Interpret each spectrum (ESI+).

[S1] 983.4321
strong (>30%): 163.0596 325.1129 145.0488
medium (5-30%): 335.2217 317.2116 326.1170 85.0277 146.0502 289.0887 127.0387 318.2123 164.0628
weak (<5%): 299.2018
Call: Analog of Rebaudioside e (C=C1CC23CCC4C(C)(C(=O)OC5OC(CO)C(O)C(O)C5OC5OC(CO)C(O)C(O)C5O)CCCC4(C)C2CCC1(OC1OC(CO)C(O)C(O)C1OC1OC(CO)C(O)C(O)C1O)C3); mass difference +15.9949, +O. So [M+H]+ of C44H70O24. Probably an extra oxygen (hydroxylated or oxidized form); the site is not known. The link is tentative. Observed at 231 s.
Annotated peaks: 335.2217 C20H31O4+; 325.1129 C12H21O10+; 85.0277 C4H5O2+

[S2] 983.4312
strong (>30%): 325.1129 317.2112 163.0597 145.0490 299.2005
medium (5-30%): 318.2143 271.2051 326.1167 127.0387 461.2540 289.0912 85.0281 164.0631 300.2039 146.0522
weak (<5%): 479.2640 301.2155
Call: Ion formula C44H71O24+; adduct and structure open. Likely class: Prenol lipids. Observed at 256 s.
Annotated peaks: 479.2640 C26H39O8+; 325.1129 C12H21O10+; 301.2155 C20H29O2+; 299.2005 C20H27O2+; 289.0912 C12H17O8+; 271.2051 C19H27O+; 85.0281 C4H5O2+

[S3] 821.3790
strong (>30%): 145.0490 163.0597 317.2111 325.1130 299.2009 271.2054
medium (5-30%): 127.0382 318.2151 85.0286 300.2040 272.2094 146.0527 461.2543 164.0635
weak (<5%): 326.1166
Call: Likely formula C38H60O19 ([M+H]+, ion C38H61O19+). Observed at 256 s.
Annotated peaks: 325.1130 C12H21O10+; 317.2111 C20H29O3+; 271.2054 C19H27O+; 85.0286 C4H5O2+

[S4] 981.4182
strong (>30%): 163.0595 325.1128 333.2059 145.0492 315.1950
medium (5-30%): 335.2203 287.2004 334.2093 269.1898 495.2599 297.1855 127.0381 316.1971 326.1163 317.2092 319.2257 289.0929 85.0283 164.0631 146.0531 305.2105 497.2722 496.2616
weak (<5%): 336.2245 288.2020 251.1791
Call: Ion formula C44H69O24+; adduct and structure open. Observed at 263 s.
Annotated peaks: 497.2722 C26H41O9+; 335.2203 C20H31O4+; 333.2059 C20H29O4+; 325.1128 C12H21O10+; 319.2257 C20H31O3+; 317.2092 C20H29O3+; 315.1950 C20H27O3+; 305.2105 C19H29O3+; 287.2004 C19H27O2+; 269.1898 C19H25O+; 251.1791 C19H23+; 85.0283 C4H5O2+

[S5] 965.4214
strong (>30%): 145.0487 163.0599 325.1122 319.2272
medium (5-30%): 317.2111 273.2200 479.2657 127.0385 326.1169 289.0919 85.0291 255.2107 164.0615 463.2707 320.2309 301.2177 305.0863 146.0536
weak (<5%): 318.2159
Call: Ion formula C44H69O23+; adduct and structure open. Observed at 280 s.
Annotated peaks: 325.1122 C12H21O10+; 317.2111 C20H29O3+; 305.0863 C12H17O9+; 273.2200 C19H29O+; 255.2107 C19H27+; 85.0291 C4H5O2+

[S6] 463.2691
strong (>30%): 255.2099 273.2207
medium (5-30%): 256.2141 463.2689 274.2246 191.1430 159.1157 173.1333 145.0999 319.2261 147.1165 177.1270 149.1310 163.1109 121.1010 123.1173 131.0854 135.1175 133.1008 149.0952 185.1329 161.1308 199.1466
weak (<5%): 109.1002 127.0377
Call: Ion formula C26H39O7+; adduct and structure open. Likely class: Prenol lipids. Observed at 283 s.
Annotated peaks: 463.2689 C26H39O7+ (precursor); 319.2261 C20H31O3+; 273.2207 C19H29O+; 255.2099 C19H27+; 199.1466 C15H19+; 191.1430 C13H19O+; 177.1270 C12H17O+; 163.1109 C11H15O+; 159.1157 C12H15+; 149.1310 C11H17+; 149.0952 C10H13O+; 147.1165 C11H15+; 145.0999 C11H13+; 133.1008 C10H13+; 131.0854 C10H11+; 123.1173 C9H15+; 121.1010 C9H13+; 109.1002 C8H13+

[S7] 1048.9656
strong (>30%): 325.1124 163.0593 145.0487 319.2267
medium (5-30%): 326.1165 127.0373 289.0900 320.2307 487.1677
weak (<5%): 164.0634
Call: Unassigned. Observed at 287 s.

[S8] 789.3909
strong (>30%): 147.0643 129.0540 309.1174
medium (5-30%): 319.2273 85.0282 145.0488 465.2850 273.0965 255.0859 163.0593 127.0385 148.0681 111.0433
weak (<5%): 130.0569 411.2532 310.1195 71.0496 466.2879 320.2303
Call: Neutral formula C38H60O17 ([M+H]+); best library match Dulcoside a, SMILES C=C1CC23CCC4C(C)(C(=O)OC5OC(CO)C(O)C(O)C5O)CCCC4(C)C2CCC1(OC1OC(CO)C(O)C(O)C1OC1OC(C)C(O)C(O)C1O)C3. Isomers are not excluded. Observed at 297 s.
Annotated peaks: 309.1174 C12H21O9+; 273.0965 C12H17O7+; 255.0859 C12H15O6+; 147.0643 C6H11O4+; 129.0540 C6H9O3+; 111.0433 C6H7O2+; 85.0282 C4H5O2+; 71.0496 C4H7O+

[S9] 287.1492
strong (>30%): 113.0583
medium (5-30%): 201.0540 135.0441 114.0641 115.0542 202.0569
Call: Ion formula C14H23O6+; adduct and structure open. This ion alone may not settle the call. Observed at 337 s.
Annotated peaks: 135.0441 C8H7O2+; 115.0542 C9H7+; 113.0583 C6H9O2+

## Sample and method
Source given for the study: food metagenome
Acquired on: maXis
Method: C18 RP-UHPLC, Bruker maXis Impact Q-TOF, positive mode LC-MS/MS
Extract: ethanol
Material: food and beverage
Study: Global Foodomics dataset 3500
